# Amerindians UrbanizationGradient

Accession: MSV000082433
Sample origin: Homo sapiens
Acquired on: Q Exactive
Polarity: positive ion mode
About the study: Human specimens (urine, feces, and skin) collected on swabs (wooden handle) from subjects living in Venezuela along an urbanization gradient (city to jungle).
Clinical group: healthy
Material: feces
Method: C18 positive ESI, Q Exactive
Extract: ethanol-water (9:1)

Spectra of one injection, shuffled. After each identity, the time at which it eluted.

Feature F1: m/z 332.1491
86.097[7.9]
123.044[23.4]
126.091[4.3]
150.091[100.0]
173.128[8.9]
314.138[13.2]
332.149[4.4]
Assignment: C18H22NO5+; most likely C18H21NO5 as [M+H]+. No structure assigned. Observed at 140 s.
Annotated peaks: m/z 86.097 C5H12N+; m/z 123.044 C7H7O2+; m/z 126.091 C7H12NO+; m/z 150.091 C9H12NO+; m/z 314.138 C18H20NO4+ (loss of H2O); m/z 332.149 C18H22NO5+ (precursor)

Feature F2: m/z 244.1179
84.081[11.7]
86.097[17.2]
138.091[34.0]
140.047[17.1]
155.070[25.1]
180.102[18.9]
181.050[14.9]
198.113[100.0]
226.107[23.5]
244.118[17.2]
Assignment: C11H18NO5+; most likely C11H17NO5 as [M+H]+. No structure assigned. Likely class: Carboxylic acids and derivatives. Observed at 74 s.
Annotated peaks: m/z 84.081 C5H10N+; m/z 86.097 C5H12N+; m/z 138.091 C8H12NO+; m/z 140.047 C7H8O3+•; m/z 155.070 C8H11O3+ (loss of C3H7NO2); m/z 180.102 C10H14NO2+ (loss of CH2O2 + H2O); m/z 181.050 C9H9O4+ (loss of C2H9NO); m/z 198.113 C10H16NO3+ (loss of CH2O2); m/z 226.107 C11H16NO4+ (loss of H2O); m/z 244.118 C11H18NO5+ (precursor)

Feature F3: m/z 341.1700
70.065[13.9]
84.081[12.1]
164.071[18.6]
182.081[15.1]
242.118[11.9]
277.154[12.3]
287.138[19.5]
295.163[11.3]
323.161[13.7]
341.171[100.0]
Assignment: Composition C16H25N2O6+; not identified further. Observed at 106 s.
Annotated peaks: m/z 70.065 C4H8N+; m/z 84.081 C5H10N+; m/z 164.071 C9H10NO2+; m/z 182.081 C9H12NO3+; m/z 242.118 C15H16NO2+ (loss of CH9NO4); m/z 277.154 C15H21N2O3+ (loss of CH2O2 + H2O); m/z 287.138 C16H19N2O3+ (loss of 3 H2O); m/z 323.161 C16H23N2O5+ (loss of H2O); m/z 341.171 C16H25N2O6+ (precursor)

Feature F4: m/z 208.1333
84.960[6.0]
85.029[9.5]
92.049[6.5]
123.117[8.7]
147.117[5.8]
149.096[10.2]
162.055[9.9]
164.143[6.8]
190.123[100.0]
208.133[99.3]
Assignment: Composition C12H18NO2+; not identified further. Observed at 112 s.
Annotated peaks: m/z 85.029 C4H5O2+; m/z 92.049 C6H6N+; m/z 123.117 C9H15+ (loss of C3H3NO2); m/z 147.117 C11H15+ (loss of CH3NO2); m/z 149.096 C10H13O+ (loss of C2H5NO); m/z 164.143 C11H18N+ (loss of CO2); m/z 190.123 C12H16NO+ (loss of H2O); m/z 208.133 C12H18NO2+ (precursor)

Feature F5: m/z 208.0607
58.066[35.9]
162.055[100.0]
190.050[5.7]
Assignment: C10H10NO4+; most likely C10H9NO4 as [M+H]+. No structure assigned. Observed at 95 s.
Annotated peaks: m/z 162.055 C9H8NO2+ (loss of CH2O2); m/z 190.050 C10H8NO3+ (loss of H2O)

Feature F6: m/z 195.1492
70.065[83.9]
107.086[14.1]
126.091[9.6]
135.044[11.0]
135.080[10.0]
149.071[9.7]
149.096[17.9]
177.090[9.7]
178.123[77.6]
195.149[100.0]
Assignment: Tentative composition C11H19N2O+. Observed at 85 s.
Annotated peaks: m/z 70.065 C4H8N+; m/z 107.086 C8H11+ (loss of C3H8N2O); m/z 126.091 C7H12NO+ (loss of C4H7N); m/z 135.080 C9H11O+ (loss of C2H8N2); m/z 149.096 C10H13O+ (loss of CH6N2); m/z 178.123 C11H16NO+ (loss of NH3); m/z 195.149 C11H19N2O+ (precursor)

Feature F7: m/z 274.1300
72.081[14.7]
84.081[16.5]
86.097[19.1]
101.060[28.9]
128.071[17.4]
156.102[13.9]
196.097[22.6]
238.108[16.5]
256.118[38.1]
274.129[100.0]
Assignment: Composition C12H20NO6+; not identified further. Observed at 71 s.
Annotated peaks: m/z 72.081 C4H10N+; m/z 84.081 C5H10N+; m/z 86.097 C5H12N+; m/z 101.060 C5H9O2+; m/z 128.071 C6H10NO2+; m/z 156.102 C8H14NO2+; m/z 196.097 C10H14NO3+ (loss of C2H6O3); m/z 238.108 C12H16NO4+ (loss of 2 H2O); m/z 256.118 C12H18NO5+ (loss of H2O); m/z 274.129 C12H20NO6+ (precursor)

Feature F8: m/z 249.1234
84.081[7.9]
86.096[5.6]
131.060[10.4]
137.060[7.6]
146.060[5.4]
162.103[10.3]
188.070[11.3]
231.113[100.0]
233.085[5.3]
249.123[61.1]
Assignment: C13H17N2O3+; most likely C13H16N2O3 as [M+H]+. No structure assigned. Observed at 85 s.
Annotated peaks: m/z 84.081 C5H10N+; m/z 86.096 C5H12N+; m/z 131.060 C8H7N2+; m/z 137.060 C8H9O2+; m/z 146.060 C9H8NO+; m/z 188.070 C11H10NO2+ (loss of C2H7NO); m/z 231.113 C13H15N2O2+ (loss of H2O); m/z 249.123 C13H17N2O3+ (precursor)

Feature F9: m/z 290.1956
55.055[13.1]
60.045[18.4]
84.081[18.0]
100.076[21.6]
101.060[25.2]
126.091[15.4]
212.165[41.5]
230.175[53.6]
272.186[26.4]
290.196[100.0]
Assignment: C14H28NO5+; most likely C14H27NO5 as [M+H]+. No structure assigned. Observed at 133 s.
Annotated peaks: m/z 55.055 C4H7+; m/z 60.045 C2H6NO+; m/z 84.081 C5H10N+; m/z 100.076 C5H10NO+; m/z 101.060 C5H9O2+; m/z 126.091 C7H12NO+; m/z 212.165 C12H22NO2+ (loss of C2H6O3); m/z 230.175 C12H24NO3+ (loss of C2H4O2); m/z 272.186 C14H26NO4+ (loss of H2O); m/z 290.196 C14H28NO5+ (precursor)

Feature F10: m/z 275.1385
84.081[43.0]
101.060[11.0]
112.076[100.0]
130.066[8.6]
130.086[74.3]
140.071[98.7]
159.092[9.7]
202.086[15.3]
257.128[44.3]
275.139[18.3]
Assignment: C15H19N2O3+; most likely C15H18N2O3 as [M+H]+. No structure assigned. Observed at 127 s.
Annotated peaks: m/z 84.081 C5H10N+; m/z 101.060 C5H9O2+; m/z 112.076 C6H10NO+; m/z 130.066 C9H8N+; m/z 130.086 C6H12NO2+; m/z 140.071 C7H10NO2+; m/z 159.092 C10H11N2+; m/z 202.086 C12H12NO2+ (loss of C3H7NO); m/z 257.128 C15H17N2O2+ (loss of H2O); m/z 275.139 C15H19N2O3+ (precursor)
Structure candidates for C15H18N2O3 [M+H]+, most likely first: O=C(O)CCCCNCC(=O)c1c[nH]c2ccccc12 (in silico) (0.10); none of these (0.90)

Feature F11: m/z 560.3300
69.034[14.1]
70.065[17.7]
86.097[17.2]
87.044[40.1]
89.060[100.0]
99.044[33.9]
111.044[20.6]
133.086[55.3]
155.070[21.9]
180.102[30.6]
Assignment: Composition C24H50NO13+; not identified further. Observed at 137 s.
Annotated peaks: m/z 69.034 C4H5O+; m/z 87.044 C4H7O2+; m/z 89.060 C4H9O2+; m/z 99.044 C5H7O2+; m/z 111.044 C6H7O2+; m/z 133.086 C6H13O3+; m/z 155.070 C8H11O3+; m/z 180.102 C10H14NO2+

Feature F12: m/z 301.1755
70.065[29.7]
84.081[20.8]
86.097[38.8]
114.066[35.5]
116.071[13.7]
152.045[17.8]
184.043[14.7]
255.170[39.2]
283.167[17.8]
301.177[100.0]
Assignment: Composition C14H25N2O5+; not identified further. Likely class: Carboxylic acids and derivatives. Observed at 78 s.
Annotated peaks: m/z 70.065 C4H8N+; m/z 84.081 C5H10N+; m/z 86.097 C5H12N+; m/z 116.071 C5H10NO2+; m/z 255.170 C13H23N2O3+ (loss of CH2O2); m/z 283.167 C14H23N2O4+ (loss of H2O); m/z 301.177 C14H25N2O5+ (precursor)
Structure candidates for C14H24N2O5 [M+H]+, most likely first: CC(C)CC(NC(C)C(=O)N1CCCC1C(=O)O)C(=O)O (0.10); none of these (0.90)

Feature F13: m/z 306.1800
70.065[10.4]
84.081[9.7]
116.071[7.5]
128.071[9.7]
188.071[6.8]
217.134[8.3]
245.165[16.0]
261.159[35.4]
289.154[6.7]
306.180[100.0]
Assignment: Tentative composition C16H24N3O3+. This ion alone may not settle the call. Observed at 84 s.
Annotated peaks: m/z 70.065 C4H8N+; m/z 84.081 C5H10N+; m/z 116.071 C5H10NO2+; m/z 128.071 C6H10NO2+; m/z 188.071 C11H10NO2+; m/z 217.134 C13H17N2O+ (loss of C3H7NO2); m/z 245.165 C15H21N2O+ (loss of CH3NO2); m/z 261.159 C15H21N2O2+ (loss of CH3NO); m/z 289.154 C16H21N2O3+ (loss of NH3); m/z 306.180 C16H24N3O3+ (precursor)

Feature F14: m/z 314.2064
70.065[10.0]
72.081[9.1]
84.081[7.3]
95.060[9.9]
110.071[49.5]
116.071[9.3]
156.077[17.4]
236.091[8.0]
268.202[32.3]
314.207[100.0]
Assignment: Composition C15H28N3O4+; not identified further. Likely class: Carboxylic acids and derivatives. Observed at 69 s.
Annotated peaks: m/z 70.065 C4H8N+; m/z 72.081 C4H10N+; m/z 84.081 C5H10N+; m/z 95.060 C5H7N2+; m/z 110.071 C5H8N3+; m/z 116.071 C5H10NO2+; m/z 156.077 C6H10N3O2+; m/z 268.202 C14H26N3O2+ (loss of CH2O2); m/z 314.207 C15H28N3O4+ (precursor)

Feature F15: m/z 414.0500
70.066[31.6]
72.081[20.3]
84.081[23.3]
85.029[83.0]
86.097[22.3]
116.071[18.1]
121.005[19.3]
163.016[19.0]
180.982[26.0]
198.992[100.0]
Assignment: Composition C12H23Cl3NO8+; not identified further. Likely class: Organooxygen compounds. Observed at 122 s.
Annotated peaks: m/z 85.029 C4H5O2+; m/z 121.005 C4H6ClO2+; m/z 163.016 C6H8ClO3+; m/z 180.982 C6H7Cl2O2+; m/z 198.992 C6H9Cl2O3+

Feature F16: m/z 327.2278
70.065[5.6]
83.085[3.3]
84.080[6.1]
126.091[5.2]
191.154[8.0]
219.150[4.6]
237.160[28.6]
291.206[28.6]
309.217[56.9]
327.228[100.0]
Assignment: Tentative composition C17H31N2O4+. Observed at 136 s.
Annotated peaks: m/z 70.065 C4H8N+; m/z 83.085 C6H11+; m/z 84.080 C5H10N+; m/z 126.091 C7H12NO+; m/z 191.154 C12H19N2+; m/z 237.160 C13H21N2O2+ (loss of C4H10O2); m/z 291.206 C17H27N2O2+ (loss of 2 H2O); m/z 309.217 C17H29N2O3+ (loss of H2O); m/z 327.228 C17H31N2O4+ (precursor)

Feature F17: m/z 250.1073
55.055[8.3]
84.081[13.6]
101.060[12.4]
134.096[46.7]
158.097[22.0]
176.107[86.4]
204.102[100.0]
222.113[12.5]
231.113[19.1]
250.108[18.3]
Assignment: Composition C13H16NO4+; not identified further. Observed at 72 s.
Annotated peaks: m/z 55.055 C4H7+; m/z 84.081 C5H10N+; m/z 101.060 C5H9O2+; m/z 134.096 C9H12N+; m/z 158.097 C11H12N+ (loss of C2H4O4); m/z 176.107 C11H14NO+ (loss of C2H2O3); m/z 204.102 C12H14NO2+ (loss of CH2O2); m/z 222.113 C12H16NO3+ (loss of CO); m/z 250.108 C13H16NO4+ (precursor)

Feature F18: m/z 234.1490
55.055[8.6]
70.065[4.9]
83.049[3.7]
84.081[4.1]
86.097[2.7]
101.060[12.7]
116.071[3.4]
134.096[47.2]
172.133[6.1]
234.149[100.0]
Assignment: Composition C14H20NO2+; not identified further. Observed at 100 s.
Annotated peaks: m/z 55.055 C4H7+; m/z 70.065 C4H8N+; m/z 83.049 C5H7O+; m/z 84.081 C5H10N+; m/z 86.097 C5H12N+; m/z 101.060 C5H9O2+; m/z 116.071 C5H10NO2+; m/z 134.096 C9H12N+; m/z 234.149 C14H20NO2+ (precursor)
Structure candidates, most likely first: O=C(O)CCCC[n+]1ccc2c(c1)CCCC2 as [M]+ (in silico) (0.08); 4-(3,4-dihydro-1H-isoquinolin-2-yl)pentanoic acid, CC(CCC(=O)O)N1CCc2ccccc2C1 as [M+H]+ (0.03); O=C(O)CCCC[n+]1cccc2c1CCCC2 as [M]+ (in silico) (0.03); none of these (0.86)

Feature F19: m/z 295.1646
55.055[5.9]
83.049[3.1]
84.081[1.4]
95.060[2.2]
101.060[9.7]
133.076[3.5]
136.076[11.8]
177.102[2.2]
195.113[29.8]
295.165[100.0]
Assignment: Composition C15H23N2O4+; not identified further. Observed at 103 s.
Annotated peaks: m/z 55.055 C4H7+; m/z 83.049 C5H7O+; m/z 84.081 C5H10N+; m/z 95.060 C5H7N2+; m/z 101.060 C5H9O2+; m/z 133.076 C8H9N2+; m/z 136.076 C8H10NO+; m/z 177.102 C10H13N2O+; m/z 195.113 C10H15N2O2+; m/z 295.165 C15H23N2O4+ (precursor)

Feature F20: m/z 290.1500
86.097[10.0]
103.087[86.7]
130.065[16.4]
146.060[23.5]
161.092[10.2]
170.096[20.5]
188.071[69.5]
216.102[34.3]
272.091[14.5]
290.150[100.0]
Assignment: C15H20N3O3+; most likely C15H19N3O3 as [M+H]+. No structure assigned. Observed at 118 s.
Annotated peaks: m/z 86.097 C5H12N+; m/z 103.087 C4H11N2O+; m/z 130.065 C9H8N+; m/z 146.060 C9H8NO+; m/z 161.092 C6H13N2O3+; m/z 170.096 C12H12N+; m/z 188.071 C11H10NO2+; m/z 216.102 C13H14NO2+ (loss of C2H6N2O); m/z 290.150 C15H20N3O3+ (precursor)

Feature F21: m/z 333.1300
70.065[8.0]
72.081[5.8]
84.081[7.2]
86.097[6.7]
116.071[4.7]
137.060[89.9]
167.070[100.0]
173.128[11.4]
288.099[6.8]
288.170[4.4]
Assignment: Composition C18H21O6+; not identified further. Observed at 100 s.
Annotated peaks: m/z 137.060 C8H9O2+; m/z 167.070 C9H11O3+

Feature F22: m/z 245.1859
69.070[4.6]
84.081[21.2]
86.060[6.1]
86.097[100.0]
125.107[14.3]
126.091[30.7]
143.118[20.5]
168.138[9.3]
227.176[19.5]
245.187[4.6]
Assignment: C12H25N2O3+; most likely C12H24N2O3 as [M+H]+. No structure assigned. Likely class: Carboxylic acids and derivatives. Observed at 111 s.
Annotated peaks: m/z 69.070 C5H9+; m/z 84.081 C5H10N+; m/z 86.060 C4H8NO+; m/z 86.097 C5H12N+; m/z 125.107 C7H13N2+; m/z 126.091 C7H12NO+; m/z 143.118 C7H15N2O+; m/z 168.138 C10H18NO+ (loss of C2H7NO2); m/z 227.176 C12H23N2O2+ (loss of H2O); m/z 245.187 C12H25N2O3+ (precursor)
Structure candidates for C12H24N2O3 [M+H]+, most likely first: Leucylleucine, CC(C)CC(N)C(=O)NC(CC(C)C)C(=O)O (0.20); Isoleucylisoleucine, CCC(C)C(N)C(=O)NC(C(=O)O)C(C)CC (0.06); H-Ile-Leu-OH, CCC(C)C(N)C(=O)NC(CC(C)C)C(=O)O (0.05); H-Leu-Ile-OH, CCC(C)C(NC(=O)C(N)CC(C)C)C(=O)O (0.05); none of these (0.64)

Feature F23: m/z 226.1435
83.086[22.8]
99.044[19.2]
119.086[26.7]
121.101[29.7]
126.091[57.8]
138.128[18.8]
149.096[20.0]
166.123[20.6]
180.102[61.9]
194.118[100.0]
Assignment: Composition C12H20NO3+; not identified further. Observed at 136 s.
Annotated peaks: m/z 83.086 C6H11+; m/z 99.044 C5H7O2+; m/z 119.086 C9H11+; m/z 126.091 C7H12NO+; m/z 138.128 C9H16N+ (loss of C3H4O3); m/z 149.096 C10H13O+ (loss of C2H7NO2); m/z 166.123 C10H16NO+ (loss of C2H4O2); m/z 180.102 C10H14NO2+ (loss of C2H6O); m/z 194.118 C11H16NO2+ (loss of CH4O)

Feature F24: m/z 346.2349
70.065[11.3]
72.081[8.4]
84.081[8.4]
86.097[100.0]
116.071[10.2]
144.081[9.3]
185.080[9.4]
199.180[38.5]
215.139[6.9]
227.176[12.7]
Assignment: C16H32N3O5+; most likely C16H31N3O5 as [M+H]+. No structure assigned. Observed at 93 s.
Annotated peaks: m/z 70.065 C4H8N+; m/z 72.081 C4H10N+; m/z 84.081 C5H10N+; m/z 86.097 C5H12N+; m/z 116.071 C5H10NO2+; m/z 144.081 C10H10N+; m/z 185.080 C9H13O4+; m/z 199.180 C11H23N2O+; m/z 215.139 C10H19N2O3+; m/z 227.176 C12H23N2O2+

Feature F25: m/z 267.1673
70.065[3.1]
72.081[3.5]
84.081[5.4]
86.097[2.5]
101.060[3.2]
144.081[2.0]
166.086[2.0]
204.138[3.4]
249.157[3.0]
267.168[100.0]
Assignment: C12H24N2NaO3+; most likely C12H24N2O3 as [M+Na]+. No structure assigned. Likely class: Carboxylic acids and derivatives. This ion alone may not settle the call. Observed at 111 s.
Annotated peaks: m/z 70.065 C4H8N+; m/z 72.081 C4H10N+; m/z 84.081 C5H10N+; m/z 86.097 C5H12N+; m/z 101.060 C5H9O2+; m/z 144.081 C10H10N+; m/z 166.086 C9H12NO2+; m/z 249.157 C12H22N2NaO2+ (loss of H2O); m/z 267.168 C12H24N2NaO3+ (precursor)

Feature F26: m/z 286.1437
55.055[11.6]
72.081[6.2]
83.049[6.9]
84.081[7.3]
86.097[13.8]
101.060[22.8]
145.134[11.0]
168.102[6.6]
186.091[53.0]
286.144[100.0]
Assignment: Composition C17H20NO3+; not identified further. Observed at 115 s.
Annotated peaks: m/z 55.055 C4H7+; m/z 72.081 C4H10N+; m/z 83.049 C5H7O+; m/z 84.081 C5H10N+; m/z 86.097 C5H12N+; m/z 101.060 C5H9O2+; m/z 168.102 C9H14NO2+; m/z 186.091 C12H12NO+; m/z 286.144 C17H20NO3+ (precursor)

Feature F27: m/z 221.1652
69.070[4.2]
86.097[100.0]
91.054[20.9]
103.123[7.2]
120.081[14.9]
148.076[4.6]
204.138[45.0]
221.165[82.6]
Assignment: C13H21N2O+; most likely C13H20N2O as [M+H]+. No structure assigned. Likely class: Benzene and substituted derivatives. Observed at 94 s.
Annotated peaks: m/z 69.070 C5H9+; m/z 86.097 C5H12N+; m/z 91.054 C7H7+; m/z 103.123 C5H15N2+; m/z 120.081 C8H10N+; m/z 148.076 C9H10NO+ (loss of C4H11N); m/z 204.138 C13H18NO+ (loss of NH3); m/z 221.165 C13H21N2O+ (precursor)
Structure candidates for C13H20N2O [M+H]+, most likely first: N-(5-aminopentyl)-2-phenylacetamide, NCCCCCNC(=O)Cc1ccccc1 (in silico) (0.23); none of these (0.77)

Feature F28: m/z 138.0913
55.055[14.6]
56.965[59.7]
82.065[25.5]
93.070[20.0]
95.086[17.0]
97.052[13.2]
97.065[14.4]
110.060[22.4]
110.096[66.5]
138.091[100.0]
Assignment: Composition C8H12NO+; not identified further. Observed at 131 s.
Annotated peaks: m/z 55.055 C4H7+ (loss of C4H5NO); m/z 82.065 C5H8N+ (loss of C3H4O); m/z 93.070 C7H9+ (loss of CH3NO); m/z 95.086 C7H11+ (loss of HNCO); m/z 97.065 C6H9O+ (loss of C2H3N); m/z 110.060 C6H8NO+ (loss of C2H4); m/z 110.096 C7H12N+ (loss of CO); m/z 138.091 C8H12NO+ (precursor)

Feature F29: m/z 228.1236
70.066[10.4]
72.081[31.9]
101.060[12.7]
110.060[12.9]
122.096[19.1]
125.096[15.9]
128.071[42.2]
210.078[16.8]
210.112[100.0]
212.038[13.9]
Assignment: C11H18NO4+; most likely C11H17NO4 as [M+H]+. No structure assigned. Observed at 93 s.
Annotated peaks: m/z 70.066 C4H8N+; m/z 72.081 C4H10N+; m/z 101.060 C5H9O2+; m/z 110.060 C6H8NO+; m/z 122.096 C8H12N+; m/z 125.096 C8H13O+; m/z 128.071 C6H10NO2+; m/z 210.112 C11H16NO3+ (loss of H2O)

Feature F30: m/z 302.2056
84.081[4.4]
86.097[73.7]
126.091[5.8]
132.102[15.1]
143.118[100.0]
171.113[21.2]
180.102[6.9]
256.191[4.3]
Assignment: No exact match. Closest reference: ValylIsoleucine, CCC(C)C(NC(=O)C(N)C(C)C)C(=O)O ([M+H]+ 231.1703), shifted by +71.0371 (+C3H5NO). That gives C14H27N3O4 ([M+H]+). Treat the relationship as a lead only. Observed at 139 s.
Annotated peaks: m/z 84.081 C5H10N+; m/z 86.097 C5H12N+; m/z 126.091 C7H12NO+; m/z 132.102 C6H14NO2+; m/z 143.118 C7H15N2O+

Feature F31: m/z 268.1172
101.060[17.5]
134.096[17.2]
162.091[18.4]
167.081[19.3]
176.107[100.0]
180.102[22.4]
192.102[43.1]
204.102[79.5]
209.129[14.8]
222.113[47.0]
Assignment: Composition C13H18NO5+; not identified further. Observed at 74 s.
Annotated peaks: m/z 101.060 C5H9O2+; m/z 134.096 C9H12N+; m/z 162.091 C10H12NO+; m/z 176.107 C11H14NO+ (loss of C2H4O4); m/z 180.102 C10H14NO2+ (loss of C3H4O3); m/z 192.102 C11H14NO2+ (loss of C2H4O3); m/z 204.102 C12H14NO2+ (loss of CH2O2 + H2O); m/z 222.113 C12H16NO3+ (loss of CH2O2)

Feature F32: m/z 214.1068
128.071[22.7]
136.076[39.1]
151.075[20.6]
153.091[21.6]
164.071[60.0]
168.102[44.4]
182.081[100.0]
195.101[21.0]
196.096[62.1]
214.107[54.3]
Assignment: Composition C10H16NO4+; not identified further. Observed at 80 s.
Annotated peaks: m/z 128.071 C6H10NO2+ (loss of C4H6O2); m/z 136.076 C8H10NO+ (loss of C2H6O3); m/z 151.075 C9H11O2+ (loss of CH5NO2); m/z 153.091 C9H13O2+ (loss of CH3NO2); m/z 164.071 C9H10NO2+ (loss of CH6O2); m/z 168.102 C9H14NO2+ (loss of CH2O2); m/z 182.081 C9H12NO3+ (loss of CH4O); m/z 196.096 C10H14NO3+ (loss of H2O); m/z 214.107 C10H16NO4+ (precursor)

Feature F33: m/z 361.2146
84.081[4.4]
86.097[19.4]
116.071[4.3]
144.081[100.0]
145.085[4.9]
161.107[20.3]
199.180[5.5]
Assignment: C20H29N2O4+; most likely C20H28N2O4 as [M+H]+. No structure assigned. Observed at 81 s.
Annotated peaks: m/z 84.081 C5H10N+; m/z 86.097 C5H12N+; m/z 116.071 C5H10NO2+; m/z 144.081 C10H10N+; m/z 161.107 C10H13N2+; m/z 199.180 C11H23N2O+
Structure candidates for C20H28N2O4 [M+H]+, most likely first: O=C(CCCCCCCC(O)C(=O)O)NCCc1c[nH]c2ccccc12 (in silico) (0.14); O=C(O)CCCCCCC(O)CC(=O)NCCc1c[nH]c2ccccc12 (in silico) (0.05); none of these (0.81)

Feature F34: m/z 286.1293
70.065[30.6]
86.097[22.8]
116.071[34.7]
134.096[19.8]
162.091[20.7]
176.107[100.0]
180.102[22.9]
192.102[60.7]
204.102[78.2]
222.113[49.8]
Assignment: C13H20NO6+; most likely C13H19NO6 as [M+H]+. No structure assigned. Observed at 75 s.
Annotated peaks: m/z 70.065 C4H8N+; m/z 86.097 C5H12N+; m/z 116.071 C5H10NO2+; m/z 134.096 C9H12N+; m/z 162.091 C10H12NO+; m/z 176.107 C11H14NO+; m/z 180.102 C10H14NO2+; m/z 192.102 C11H14NO2+ (loss of C2H6O4); m/z 204.102 C12H14NO2+ (loss of CH6O4); m/z 222.113 C12H16NO3+ (loss of CH2O2 + H2O)
